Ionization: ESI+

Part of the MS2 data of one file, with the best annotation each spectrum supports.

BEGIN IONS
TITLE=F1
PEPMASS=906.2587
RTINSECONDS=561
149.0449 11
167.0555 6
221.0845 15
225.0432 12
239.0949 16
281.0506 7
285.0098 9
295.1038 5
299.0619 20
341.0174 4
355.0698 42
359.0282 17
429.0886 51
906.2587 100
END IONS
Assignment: Not annotated.

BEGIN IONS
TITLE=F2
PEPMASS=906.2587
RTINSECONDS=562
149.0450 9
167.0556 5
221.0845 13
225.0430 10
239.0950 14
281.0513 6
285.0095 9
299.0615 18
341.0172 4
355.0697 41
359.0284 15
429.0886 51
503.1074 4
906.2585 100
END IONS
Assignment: Unknown.

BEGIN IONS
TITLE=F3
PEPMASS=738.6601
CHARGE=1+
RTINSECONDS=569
81.0699 12 C6H9+
95.0854 14 C7H11+
465.3934 91 C29H53O4+
467.4092 91 C29H55O4+
549.4872 61 C35H65O4+
738.6582 100 precursor
END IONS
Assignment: triacylglycerol; TG 42:1; C45H84O6; [M+NH4]+.

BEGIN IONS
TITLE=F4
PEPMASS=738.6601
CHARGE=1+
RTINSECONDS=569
81.0698 14 C6H9+
95.0855 16 C7H11+
465.3934 96 C29H53O4+
467.4091 92 C29H55O4+
549.4874 58 C35H65O4+
577.5195 11 C37H69O4+
738.6579 100 precursor
END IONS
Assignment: Lipid: TG 42:1 (C45H84O6, [M+NH4]+). Only the total of carbons and double bonds is known.

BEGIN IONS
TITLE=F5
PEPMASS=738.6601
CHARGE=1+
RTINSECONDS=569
81.0700 12 C6H9+
95.0854 13 C7H11+
465.3936 95 C29H53O4+
467.4092 100 C29H55O4+
549.4876 65 C35H65O4+
738.6581 99 precursor
END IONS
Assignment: [M+NH4]+ of TG 42:1, C45H84O6 (rule-based lipid annotation).

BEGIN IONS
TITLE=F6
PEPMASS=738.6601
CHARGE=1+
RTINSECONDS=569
465.3934 91 C29H53O4+
467.4091 93 C29H55O4+
549.4874 61 C35H65O4+
738.6630 100 precursor
END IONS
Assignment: C45H88NO6+; most likely C45H84O6 as [M+NH4]+. No structure assigned. (p = 1.00)

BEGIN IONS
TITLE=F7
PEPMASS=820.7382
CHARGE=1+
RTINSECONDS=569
93.0699 10 C7H9+
95.0855 16 C7H11+
121.1013 7 C9H13+
547.4717 55 C35H63O4+
548.4747 14
549.4872 100 C35H65O4+
END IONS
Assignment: Lipid: TG 48:2 (C51H94O6, [M+NH4]+). Only the total of carbons and double bonds is known.

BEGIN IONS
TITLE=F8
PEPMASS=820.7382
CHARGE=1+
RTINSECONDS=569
93.0699 10 C7H9+
95.0856 17 C7H11+
121.1012 7 C9H13+
547.4722 53 C35H63O4+
548.4753 14
549.4870 100 C35H65O4+
END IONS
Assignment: Level 3: TG 48:2 | C51H94O6 | [M+NH4]+.

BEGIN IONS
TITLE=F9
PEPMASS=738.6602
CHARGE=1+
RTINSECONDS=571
81.0699 31 C6H9+
95.0855 34 C7H11+
465.3940 100 C29H53O4+
467.4093 97 C29H55O4+
549.4876 70 C35H65O4+
END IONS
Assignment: Lipid: TG 42:1 (C45H84O6, [M+NH4]+). Only the total of carbons and double bonds is known.

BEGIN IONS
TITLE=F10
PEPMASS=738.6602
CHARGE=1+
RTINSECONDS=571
81.0699 35 C6H9+
95.0855 41 C7H11+
465.3937 99 C29H53O4+
467.4096 100 C29H55O4+
549.4875 73 C35H65O4+
END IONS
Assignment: Level 3: TG 42:1 | C45H84O6 | [M+NH4]+. Sum composition; the individual chains are not resolved.

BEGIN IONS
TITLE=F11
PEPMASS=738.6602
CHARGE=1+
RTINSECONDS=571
81.0698 39 C6H9+
95.0855 42 C7H11+
465.3940 100 C29H53O4+
467.4095 96 C29H55O4+
549.4872 67 C35H65O4+
END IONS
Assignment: Lipid: TG 42:1 (C45H84O6, [M+NH4]+).

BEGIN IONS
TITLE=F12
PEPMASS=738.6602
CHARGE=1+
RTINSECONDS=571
81.0699 54 C6H9+
95.0855 56 C7H11+
465.3938 100 C29H53O4+
467.4094 91 C29H55O4+
549.4874 58 C35H65O4+
END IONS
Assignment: Lipid: TG 42:1 (C45H84O6, [M+NH4]+). Sum composition; the individual chains are not resolved.

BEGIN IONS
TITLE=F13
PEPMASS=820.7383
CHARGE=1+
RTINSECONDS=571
93.0699 11 C7H9+
95.0855 20 C7H11+
521.4554 10 C33H61O4+
547.4716 56 C35H63O4+
549.4875 100 C35H65O4+
END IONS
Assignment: triacylglycerol; TG 48:2; C51H94O6; [M+NH4]+. Only the total of carbons and double bonds is known.

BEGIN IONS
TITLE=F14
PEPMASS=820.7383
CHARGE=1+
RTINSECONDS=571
93.0698 12 C7H9+
95.0855 22 C7H11+
547.4719 53 C35H63O4+
549.4876 100 C35H65O4+
END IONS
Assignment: C51H98NO6+; most likely C51H94O6 as [M+NH4]+. No structure assigned. (p = 0.96)

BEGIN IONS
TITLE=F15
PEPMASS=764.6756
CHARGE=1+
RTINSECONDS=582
81.0699 10 C6H9+
83.0854 6 C6H11+
95.0855 12 C7H11+
465.3936 40 C29H53O4+
493.4249 100 C31H57O4+
494.4285 7
547.4720 15 C35H63O4+
575.5028 44 C37H67O4+
764.6761 78 precursor
END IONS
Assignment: [M+NH4]+ of TG 44:2, C47H86O6 (rule-based lipid annotation). Sum composition; the individual chains are not resolved.

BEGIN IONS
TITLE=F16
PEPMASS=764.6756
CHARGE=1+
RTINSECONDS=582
81.0699 9 C6H9+
95.0855 11 C7H11+
465.3939 48 C29H53O4+
493.4251 100 C31H57O4+
547.4723 13 C35H63O4+
575.5034 49 C37H67O4+
764.6768 83 precursor
END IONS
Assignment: triacylglycerol; TG 44:2; C47H86O6; [M+NH4]+.

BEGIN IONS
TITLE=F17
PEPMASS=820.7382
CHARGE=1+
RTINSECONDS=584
95.0855 8 C7H11+
97.1012 2
109.1012 5 C8H13+
121.1011 3
135.1171 2
265.2533 3
521.4562 100 C33H61O4+
522.4601 6
603.5343 37 C39H71O4+
604.5361 3
820.7383 67 precursor
END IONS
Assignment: triacylglycerol; TG 48:2; C51H94O6; [M+NH4]+. Sum composition; the individual chains are not resolved.

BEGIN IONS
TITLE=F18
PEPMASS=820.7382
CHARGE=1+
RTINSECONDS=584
95.0855 8 C7H11+
97.1012 3
109.1012 5 C8H13+
521.4562 100 C33H61O4+
522.4595 7
603.5344 38 C39H71O4+
604.5377 3
820.7380 66 precursor
END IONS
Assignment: triacylglycerol; TG 48:2; C51H94O6; [M+NH4]+.

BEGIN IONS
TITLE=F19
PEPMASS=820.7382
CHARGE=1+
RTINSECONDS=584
95.0855 9 C7H11+
97.1010 4
109.1011 5 C8H13+
121.1011 3
521.4561 100 C33H61O4+
522.4590 7
603.5341 36 C39H71O4+
604.5401 3
820.7380 58 precursor
END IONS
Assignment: triacylglycerol; TG 48:2; C51H94O6; [M+NH4]+.

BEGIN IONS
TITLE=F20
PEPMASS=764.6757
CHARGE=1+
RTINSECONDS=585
81.0699 32 C6H9+
83.0855 15 C6H11+
93.0699 15 C7H9+
95.0855 35 C7H11+
465.3935 44 C29H53O4+
493.4251 100 C31H57O4+
547.4711 14 C35H63O4+
575.5034 53 C37H67O4+
END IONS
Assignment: [M+NH4]+ of TG 44:2, C47H86O6 (rule-based lipid annotation). Only the total of carbons and double bonds is known.

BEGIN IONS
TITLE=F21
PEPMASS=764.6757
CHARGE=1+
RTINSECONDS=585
81.0699 25 C6H9+
95.0855 26 C7H11+
465.3935 38 C29H53O4+
493.4250 100 C31H57O4+
547.4725 20 C35H63O4+
575.5030 42 C37H67O4+
END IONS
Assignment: [M+NH4]+ of TG 44:2, C47H86O6 (rule-based lipid annotation). Only the total of carbons and double bonds is known.

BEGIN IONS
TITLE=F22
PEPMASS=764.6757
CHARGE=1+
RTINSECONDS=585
81.0700 26 C6H9+
95.0855 24 C7H11+
465.3938 32 C29H53O4+
493.4252 100 C31H57O4+
575.5032 36 C37H67O4+
END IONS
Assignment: triacylglycerol; TG 44:2; C47H86O6; [M+NH4]+.

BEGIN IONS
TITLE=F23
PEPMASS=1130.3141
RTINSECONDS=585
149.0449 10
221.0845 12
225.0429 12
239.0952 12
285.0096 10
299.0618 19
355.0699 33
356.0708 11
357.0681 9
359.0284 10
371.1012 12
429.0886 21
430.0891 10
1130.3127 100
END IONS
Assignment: No annotation.

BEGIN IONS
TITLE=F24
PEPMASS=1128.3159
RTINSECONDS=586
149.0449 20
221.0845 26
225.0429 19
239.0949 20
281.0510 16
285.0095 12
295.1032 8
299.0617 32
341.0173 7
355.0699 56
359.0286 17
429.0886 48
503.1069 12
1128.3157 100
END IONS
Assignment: No confident match or formula.

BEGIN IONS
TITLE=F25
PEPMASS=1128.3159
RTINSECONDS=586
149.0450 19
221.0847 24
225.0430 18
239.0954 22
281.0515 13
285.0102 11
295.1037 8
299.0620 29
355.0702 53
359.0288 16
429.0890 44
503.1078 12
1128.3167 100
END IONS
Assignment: Unknown.

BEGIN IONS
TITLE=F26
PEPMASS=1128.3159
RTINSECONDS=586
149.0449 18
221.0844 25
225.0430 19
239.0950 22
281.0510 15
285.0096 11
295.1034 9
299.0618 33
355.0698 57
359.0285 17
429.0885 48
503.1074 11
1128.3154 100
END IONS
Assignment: No confident match or formula.

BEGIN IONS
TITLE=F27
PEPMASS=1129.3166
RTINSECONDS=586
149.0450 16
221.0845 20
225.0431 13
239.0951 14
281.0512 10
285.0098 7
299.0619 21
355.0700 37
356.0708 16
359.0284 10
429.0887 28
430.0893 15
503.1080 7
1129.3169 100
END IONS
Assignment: No annotation.

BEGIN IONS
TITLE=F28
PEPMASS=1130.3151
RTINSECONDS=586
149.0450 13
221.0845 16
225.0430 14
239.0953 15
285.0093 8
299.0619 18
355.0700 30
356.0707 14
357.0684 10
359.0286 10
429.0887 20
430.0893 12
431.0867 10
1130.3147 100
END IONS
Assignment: Not annotated.

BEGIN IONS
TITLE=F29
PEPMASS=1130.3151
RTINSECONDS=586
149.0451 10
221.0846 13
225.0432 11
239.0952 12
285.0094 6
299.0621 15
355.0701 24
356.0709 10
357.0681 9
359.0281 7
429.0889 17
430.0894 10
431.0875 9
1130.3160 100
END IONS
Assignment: Unknown.

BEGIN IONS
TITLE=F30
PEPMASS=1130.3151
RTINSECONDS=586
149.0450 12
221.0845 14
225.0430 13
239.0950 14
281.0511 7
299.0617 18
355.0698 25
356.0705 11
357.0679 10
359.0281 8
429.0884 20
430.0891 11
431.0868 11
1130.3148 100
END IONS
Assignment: Unknown.
